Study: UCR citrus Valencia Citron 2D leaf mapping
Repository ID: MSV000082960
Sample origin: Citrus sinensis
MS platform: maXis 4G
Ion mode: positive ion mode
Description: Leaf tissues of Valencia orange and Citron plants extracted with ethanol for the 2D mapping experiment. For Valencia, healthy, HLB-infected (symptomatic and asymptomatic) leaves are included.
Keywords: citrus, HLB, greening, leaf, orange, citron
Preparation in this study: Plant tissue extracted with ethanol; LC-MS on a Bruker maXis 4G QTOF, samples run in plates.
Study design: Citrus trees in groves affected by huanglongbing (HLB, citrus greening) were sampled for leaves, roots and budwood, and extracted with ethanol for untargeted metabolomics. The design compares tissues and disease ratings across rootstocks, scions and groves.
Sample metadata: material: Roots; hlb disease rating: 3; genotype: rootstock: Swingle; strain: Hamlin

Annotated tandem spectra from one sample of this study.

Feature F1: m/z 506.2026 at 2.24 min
strong (>30%): 207.066 [C11H11O4+] 506.204 [precursor]
medium (5-30%): 119.050 [C8H7O+] 121.064 [C8H9O+] 138.091 [C8H12NO+] 147.044 [C9H7O2+] 175.039 [C10H7O3+] 176.049 208.069 369.119 [C17H21O9+ (C8H11NO lost)]
Annotation: Composition C25H32NO10+; not identified further.

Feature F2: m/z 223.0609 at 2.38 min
strong (>30%): 105.032 205.050 [C11H9O4+ (H2O lost)] 223.062 [precursor]
medium (5-30%): 175.039 [C10H7O3+ (CH4O2 lost)] 199.998 204.069 206.053 216.966
weak (<5%): 177.989 205.088
Annotation: Composition C11H11O5+; not identified further.

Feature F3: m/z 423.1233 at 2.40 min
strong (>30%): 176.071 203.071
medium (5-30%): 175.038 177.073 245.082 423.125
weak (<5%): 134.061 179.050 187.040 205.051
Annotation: Unassigned.

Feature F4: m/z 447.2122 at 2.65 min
strong (>30%): 134.060 [C8H8NO+] 447.213 [precursor]
medium (5-30%): 116.050 [C8H6N+] 121.064 [C8H9O+] 135.065 152.108 [C9H14NO+] 204.067 296.114 [C14H18NO6+ (C9H13NO lost)] 411.199
weak (<5%): 152.074
Annotation: Likely formula C23H30N2O7 ([M+H]+, ion C23H31N2O7+).
Ranked candidates for C23H30N2O7 [M+H]+: 0.18 CNCCc1ccc(OC2OC(COC(=O)c3ccccc3NC)C(O)C(O)C2O)cc1 (in silico) | 0.82 not listed

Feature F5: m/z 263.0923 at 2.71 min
strong (>30%): 203.071 [C12H11O3+ (C2H4O2 lost)] 263.092 [precursor]
medium (5-30%): 175.040 [C10H7O3+ (C4H8O2 lost)] 187.041 191.035 [C10H7O4+ (C4H8O lost)] 204.076 245.083
weak (<5%): 189.019 192.038 215.069
Annotation: Composition C14H15O5+; not identified further. Class: Coumarins and derivatives.

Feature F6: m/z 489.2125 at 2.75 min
strong (>30%): 161.060 [C10H9O2+] 369.171 [C22H25O5+ (C4H8O4 lost)] 427.210 445.222 [C25H33O7+ (CO2 lost)] 489.212 [precursor]
medium (5-30%): 220.179 351.160 [C22H23O4+ (C4H10O5 lost)] 409.201 [C25H29O5+ (CH4O4 lost)] 443.209 446.225
Annotation: Likely formula C26H32O9 ([M+H]+, ion C26H33O9+).

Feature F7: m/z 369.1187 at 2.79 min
strong (>30%): 175.039 [C10H7O3+ (C7H14O6 lost)] 207.065 [C11H11O4+ (C6H10O5 lost)]
medium (5-30%): 119.050 [C8H7O+] 147.044 [C9H7O2+] 208.069 351.109 369.119 [precursor]
weak (<5%): 176.043 179.070 225.076
Annotation: Composition C17H21O9+; not identified further.

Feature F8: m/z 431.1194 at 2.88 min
strong (>30%): 183.066 [C9H11O4+]
medium (5-30%): 165.056 [C9H9O3+] 184.070 431.120 [precursor]
weak (<5%): 109.026 137.059 141.053 226.078
Annotation: Likely formula C18H22O12 ([M+H]+, ion C18H23O12+).

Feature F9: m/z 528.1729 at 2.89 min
strong (>30%): 245.081 [C14H13O4+] 493.137
medium (5-30%): 175.039 [C10H7O3+] 203.074 [C15H9N+•] 227.072 [C17H9N+•] 234.116 246.084 447.129 [C22H23O10+ (CH7NO3 lost)] 489.137 525.237
Annotation: Likely formula C23H26O13 ([M+NH4]+, ion C23H30NO13+).
Ranked candidates for C23H26O13 [M+NH4]+: 0.16 CC1(C)Oc2ccc3ccc(=O)oc3c2C(O)C1OC1OC(COC(=O)CC(=O)O)C(O)C(O)C1O (in silico) | 0.84 not listed

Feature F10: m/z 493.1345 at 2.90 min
strong (>30%): 245.081 [C14H13O4+]
medium (5-30%): 127.039 [C6H7O3+] 175.039 [C10H7O3+] 203.070 [C12H11O3+] 227.071 [C14H11O3+] 231.051 [C9H11O7+] 246.085 273.076 [C15H13O5+] 287.094 493.135 [precursor]
Annotation: Composition C23H25O12+; not identified further.

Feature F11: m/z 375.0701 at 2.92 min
strong (>30%): 147.045 [C9H7O2+] 229.032 [C7H10NaO7+ (C9H6O2 lost)] 375.070 [precursor]
medium (5-30%): 119.049 [C8H7O+] 169.027 [C9H6NaO2+] 211.022 [C7H8NaO6+ (C9H8O3 lost)]
weak (<5%): 148.047 151.045 170.030 230.040
Annotation: Likely formula C16H16O9 ([M+Na]+, ion C16H16NaO9+).
Ranked candidates for C16H16O9 [M+Na]+: 0.10 COC(=O)C(CC(=O)O)C(OC(=O)C=Cc1ccc(O)cc1)C(=O)O (in silico) | 0.09 COC(=O)CC(C(=O)O)C(OC(=O)C=Cc1ccc(O)cc1)C(=O)O | 0.81 not listed

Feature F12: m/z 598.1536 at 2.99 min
strong (>30%): 273.058 580.140 [C23H21F3N7O8+ (H2O lost)]
medium (5-30%): 207.065 258.035 274.062 306.078 337.105 451.104 581.144 598.152 [precursor]
Annotation: C23H23F3N7O9+ fits the precursor and fragments; [M+H]+ of C23H22F3N7O9. Structure not assigned.

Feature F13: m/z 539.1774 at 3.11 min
strong (>30%): 245.082 [C14H13O4+] 283.059
medium (5-30%): 175.039 [C10H7O3+] 204.073 246.084 395.485 507.499 507.996 519.012 539.179 [precursor]
Annotation: Composition C25H31O13+; not identified further.

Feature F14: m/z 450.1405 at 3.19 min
strong (>30%): 273.063 [C14H11NO5+•] 288.088 [C15H14NO5+ (C6H10O5 lost)] 450.142 [precursor]
medium (5-30%): 203.071 [C12H11O3+] 245.079 274.067 289.091
weak (<5%): 159.089 226.123 275.072
Annotation: Likely formula C21H23NO10 ([M+H]+, ion C21H24NO10+).

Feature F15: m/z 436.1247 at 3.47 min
strong (>30%): 274.072 [C14H12NO5+ (C6H10O5 lost)] 436.126 [precursor]
medium (5-30%): 231.055 275.076
weak (<5%): 259.049 274.017 276.078 419.202
Annotation: Likely formula C20H21NO10 ([M+H]+, ion C20H22NO10+).

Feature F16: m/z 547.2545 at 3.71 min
strong (>30%): 355.189 423.215 451.213 [C27H31O6+ (C2H8O4 lost)] 469.224 [C27H33O7+ (C2H6O3 lost)] 487.233 [C27H35O8+ (C2H4O2 lost)] 547.254 [precursor]
medium (5-30%): 147.117 [C11H15+] 433.199 441.226 470.228
Annotation: Composition C29H39O10+; not identified further.

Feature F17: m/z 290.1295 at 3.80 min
strong (>30%): 290.130 [precursor]
medium (5-30%): 130.066 [C9H8N+ (C9H8N2O lost)] 233.108 [C16H13N2+ (C2H3NO lost)]
weak (<5%): 161.071 [C9H9N2O+ (C9H7N lost)] 198.080 [C12H10N2O+•] 206.098 [C15H12N+ (C3H4N2O lost)] 232.099 234.109 273.065 288.088
Annotation: Likely formula C18H15N3O ([M+H]+, ion C18H16N3O+).

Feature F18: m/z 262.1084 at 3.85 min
strong (>30%): 245.082 [C14H13O4+ (NH3 lost)]
medium (5-30%): 203.071 [C12H11O3+ (C2H5NO lost)] 212.048 227.071 [C14H11O3+ (H2O + NH3 lost)] 246.086
weak (<5%): 184.053 187.039 204.074 230.058 247.087
Annotation: Composition C14H16NO4+; not identified further.

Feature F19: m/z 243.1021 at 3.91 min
strong (>30%): 243.102 [precursor]
medium (5-30%): 131.049 [C9H7O+ (C6H8O2 lost)] 175.040 [C10H7O3+ (C5H8 lost)] 187.037 189.055 [C11H9O3+ (C4H6 lost)] 201.055 [C12H9O3+ (C3H6 lost)]
weak (<5%): 159.044 [C10H7O2+ (C5H8O lost)] 173.062 202.058 203.073
Annotation: Composition C15H15O3+; not identified further.

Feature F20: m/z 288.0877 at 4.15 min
strong (>30%): 273.064 [C14H11NO5+•] 288.088 [precursor]
medium (5-30%): 184.043 216.066 [C12H10NO3+ (C3H4O2 lost)] 230.045 [C12H8NO4+ (C3H6O lost)] 245.071 274.067
weak (<5%): 202.054 244.062 275.067
Annotation: Likely formula C15H13NO5 ([M+H]+, ion C15H14NO5+).

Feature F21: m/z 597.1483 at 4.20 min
strong (>30%): 288.088 [C15H14NO5+] 310.068 [C15H13NNaO5+]
medium (5-30%): 273.064 [C15H10N2NaO2+] 289.091 311.073 347.033 362.058 541.090 569.079 584.098
Annotation: Composition C30H26N2NaO10+; not identified further.

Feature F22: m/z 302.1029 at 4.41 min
strong (>30%): 287.080 [C15H13NO5+•] 302.104 [precursor]
medium (5-30%): 181.089 [C13H11N+•] 196.112 [C14H14N+ (C2H2O5 lost)] 226.124 241.075 [C14H11NO3+•] 266.154 269.069 [C15H11NO4+•] 286.077 288.078
Annotation: Likely formula C16H15NO5 ([M+H]+, ion C16H16NO5+).
Ranked candidates for C16H15NO5 [M+H]+: 0.04 Citpressine I, COc1cc(O)c2c(=O)c3ccc(O)c(OC)c3n(C)c2c1 | 0.03 1,3-dihydroxy-2,4-dimethoxy-10-methylacridin-9-one, COc1c(O)c(OC)c2c(c1O)c(=O)c1ccccc1n2C | 0.03 grandisine I, COc1cc(O)c2c(=O)c3ccc(OC)c(O)c3n(C)c2c1 | 0.90 not listed

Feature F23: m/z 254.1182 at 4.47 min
strong (>30%): 105.033 [C7H5O+ (C9H11NO lost)] 254.119 [precursor]
weak (<5%): 95.049 106.001 106.039 175.027 211.112 221.076 239.940 241.984
Annotation: Composition C16H16NO2+; not identified further.

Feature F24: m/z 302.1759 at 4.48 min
strong (>30%): 181.089 [C13H11N+•] 214.124 [C14H16NO+ (C4H8O2 lost)]
medium (5-30%): 142.065 [C10H8N+ (C8H16O3 lost)] 180.080 196.112 [C14H14N+ (C4H10O3 lost)] 215.127 228.140 242.119 [C15H16NO2+ (C3H8O lost)] 284.162 302.176 [precursor]
Annotation: Likely formula C18H23NO3 ([M+H]+, ion C18H24NO3+).

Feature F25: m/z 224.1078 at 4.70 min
strong (>30%): 105.034 [C7H5O+ (C8H9N lost)] 224.108 [precursor]
medium (5-30%): 106.037
weak (<5%): 95.049
Annotation: Composition C15H14NO+; not identified further.

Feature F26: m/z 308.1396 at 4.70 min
strong (>30%): 134.060 [C8H8NO+ (C10H10N2O lost)] 308.141 [precursor]
medium (5-30%): 135.063 191.078 266.071 275.075
weak (<5%): 116.051 248.059 257.065 306.047
Annotation: Likely formula C18H17N3O2 ([M+H]+, ion C18H18N3O2+).
Ranked candidates for C18H17N3O2 [M+H]+: 0.37 Anitrazafen, COc1ccc(-c2nnc(C)nc2-c2ccc(OC)cc2)cc1 | 0.07 CNc1ccccc1C(=O)NCC(=O)c1c[nH]c2ccccc12 (in silico) | 0.56 not listed

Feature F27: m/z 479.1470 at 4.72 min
strong (>30%): 251.068 [C14H12NaO3+]
medium (5-30%): 252.072 266.071 275.075 362.101 371.105 [C25H16NaO2+ (C3H8O4 lost)]
weak (<5%): 229.086 257.066 269.078 303.054
Annotation: Composition C28H24NaO6+; not identified further. Class: Coumarins and derivatives.

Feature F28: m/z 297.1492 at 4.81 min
strong (>30%): 175.040 [C10H7O3+ (C9H14 lost)] 297.150 [precursor]
medium (5-30%): 123.116 [C9H15+ (C10H6O3 lost)] 147.044 [C9H7O2+ (C10H14O lost)] 176.044 282.099
weak (<5%): 81.069 121.101 189.057 241.083
Annotation: Composition C19H21O3+; not identified further.

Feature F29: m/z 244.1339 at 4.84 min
strong (>30%): 188.071 [C11H10NO2+ (C4H8 lost)] 244.134 [precursor]
medium (5-30%): 134.060 [C8H8NO+ (C7H10O lost)] 189.074
weak (<5%): 132.079 160.076
Annotation: Likely formula C15H17NO2 ([M+H]+, ion C15H18NO2+).
Ranked candidates for C15H17NO2 [M+H]+: 0.20 Cn1c(=O)c2c(c3ccccc31)OC(C)(C)CC2 | 0.80 not listed

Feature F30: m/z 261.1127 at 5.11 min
strong (>30%): 205.050 [C11H9O4+ (C4H8 lost)] 261.112 [precursor]
medium (5-30%): 162.031 [C9H6O3+•] 190.026 [C10H6O4+•] 206.054
weak (<5%): 121.065 177.053 191.031 219.061 259.097
Annotation: Likely formula C15H16O4 ([M+H]+, ion C15H17O4+).

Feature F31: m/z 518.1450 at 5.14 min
strong (>30%): 274.072 [C14H12NO5+]
medium (5-30%): 259.051 273.063 [C14H11NO5+•] 275.072 515.229 518.147 [precursor]
weak (<5%): 161.060 [C10H9O2+] 203.074 230.049 516.226
Annotation: Likely formula C28H23NO9 ([M+H]+, ion C28H24NO9+).
Ranked candidates for C28H23NO9 [M+H]+: 0.25 COc1cc(O)c2c(=O)c3ccc(O)c(OC4c5c(ccc6ccc(=O)oc56)OC(C)(C)C4O)c3[nH]c2c1 | 0.03 Cn1c2cc(O)cc(O)c2c(=O)c2ccc(O)c(OC3c4c(ccc5ccc(=O)oc45)OC(C)(C)C3O)c21 (in silico) | 0.72 not listed

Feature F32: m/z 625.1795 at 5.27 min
strong (>30%): 324.085 [C16H15NNaO5+]
medium (5-30%): 274.272 302.102 325.086 622.024
weak (<5%): 258.081 365.109 394.089 603.188 622.121
Annotation: Composition C32H30N2NaO10+; not identified further.

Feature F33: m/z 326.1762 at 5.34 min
strong (>30%): 105.034 [C7H5O+] 187.112 [C13H15O+ (C7H9NO2 lost)] 308.166 [C20H22NO2+ (H2O lost)]
medium (5-30%): 121.066 172.088 188.114 205.122 [C13H17O2+ (C7H7NO lost)] 283.094 309.166 326.176 [precursor]
Annotation: Likely formula C20H23NO3 ([M+H]+, ion C20H24NO3+).

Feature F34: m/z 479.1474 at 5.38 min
strong (>30%): 251.069 [C14H12NaO3+]
medium (5-30%): 252.072 269.080 [C14H14NaO4+]
weak (<5%): 229.084 253.084 [C14H14NaO3+] 270.083 272.058 275.075 292.094 371.103
Annotation: Composition C28H24NaO6+; not identified further.

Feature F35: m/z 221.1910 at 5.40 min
strong (>30%): 147.115 203.181 [C15H23+ (H2O lost)] 221.191 [precursor]
medium (5-30%): 81.070 [C6H9+ (C9H16O lost)] 135.119 137.138 149.132 163.148 [C12H19+ (C3H6O lost)] 175.149 [C13H19+ (C2H6O lost)] 204.184
Annotation: Composition C15H25O+; not identified further.

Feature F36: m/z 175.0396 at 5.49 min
strong (>30%): 175.040 [precursor]
medium (5-30%): 147.044 [C9H7O2+ (CO lost)]
weak (<5%): 91.053 118.072 119.049 [C8H7O+ (C2O2 lost)] 135.089 147.014 172.040
Annotation: Composition C10H7O3+; not identified further.

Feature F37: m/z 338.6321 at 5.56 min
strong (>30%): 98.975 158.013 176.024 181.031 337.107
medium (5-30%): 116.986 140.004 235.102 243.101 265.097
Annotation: Not annotated.

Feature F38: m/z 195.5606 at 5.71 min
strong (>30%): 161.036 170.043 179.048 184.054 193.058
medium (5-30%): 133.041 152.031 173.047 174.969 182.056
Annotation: No confident match or formula.
